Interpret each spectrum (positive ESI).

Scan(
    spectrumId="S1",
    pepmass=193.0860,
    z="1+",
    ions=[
    (147.0802,24.6,"C10H11O+"),
    (175.0751,100.0,"C11H11O2+"),
    (176.0785,8.2),
    (193.0857,15.4,"precursor")
]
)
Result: Putatively 5-Methylmellein (C11H12O3, [M+H]+): Cc1ccc(O)c2c1CC(C)OC2=O. Class: Benzopyrans. RT 2.6 min.

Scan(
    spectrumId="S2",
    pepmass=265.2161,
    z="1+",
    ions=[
    (67.0548,81.4,"C5H7+"),
    (81.0704,100.0,"C6H9+"),
    (93.0705,14.6,"C7H9+"),
    (95.0858,88.0,"C7H11+"),
    (107.0858,16.8,"C8H11+"),
    (109.1014,45.7,"C8H13+"),
    (121.1011,16.5),
    (123.1166,16.7,"C9H15+"),
    (135.1170,17.3),
    (149.1324,13.5,"C11H17+")
]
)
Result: C17H30O3, seen as [M+H-H2O]+: FA 17:2;O. Compound class: fatty acid. RT 5.4 min.

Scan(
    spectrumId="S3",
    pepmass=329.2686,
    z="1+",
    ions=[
    (57.0706,71.2,"C4H9+"),
    (67.0548,44.6,"C5H7+"),
    (69.0705,73.5,"C5H9+"),
    (81.0703,75.6,"C6H9+"),
    (83.0860,68.1,"C6H11+"),
    (95.0859,85.1,"C7H11+"),
    (97.1017,51.2,"C7H13+"),
    (107.0859,58.9,"C8H11+"),
    (121.1013,100.0),
    (135.1168,78.6)
]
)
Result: Lipid MG 16:1 (C19H36O4, [M+H]+), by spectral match. Class: monoacylglycerol. RT 7.1 min.

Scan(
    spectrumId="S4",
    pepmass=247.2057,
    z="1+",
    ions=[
    (81.0704,35.9,"C6H9+"),
    (95.0859,39.1,"C7H11+"),
    (107.0858,31.3,"C8H11+"),
    (121.1014,33.8),
    (149.1325,31.2,"C11H17+"),
    (159.1167,31.1,"C12H15+"),
    (173.1325,47.2,"C13H17+"),
    (203.1794,43.5,"C15H23+"),
    (229.1950,100.0,"C17H25+"),
    (247.2055,68.7,"precursor")
]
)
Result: Level 3: C17H26O | [M+H]+ | Acetylcedrene or isomer | CC(=O)C1=C(C)C2CC3(C1)C(C)CCC3C2(C)C. RT 7.6 min.

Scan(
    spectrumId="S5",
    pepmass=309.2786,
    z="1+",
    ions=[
    (55.0549,31.0),
    (57.0706,74.4),
    (69.0705,90.1),
    (71.0861,51.7),
    (81.0704,68.2,"C6H9+"),
    (83.0860,66.6,"C6H11+"),
    (95.0859,93.4,"C7H11+"),
    (97.1015,46.5,"C7H13+"),
    (109.1014,100.0,"C8H13+"),
    (123.1169,61.5,"C9H15+")
]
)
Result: Level 3: C20H36O2 | [M+H]+ | FA 20:2 or isomer. Class: fatty acid. RT 7.9 min.

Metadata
Species: Euphorbiaceae
Mass spectrometer: Q-Exactive Plus
Preparation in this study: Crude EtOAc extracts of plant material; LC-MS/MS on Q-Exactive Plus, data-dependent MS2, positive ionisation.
Material: plant crude extract
Extract: ethyl acetate
Method: Q-Exactive Plus, ddMS2, positive mode
Setting: New Caledonia
Dataset: New Caledonian Euphorbiaceae part2
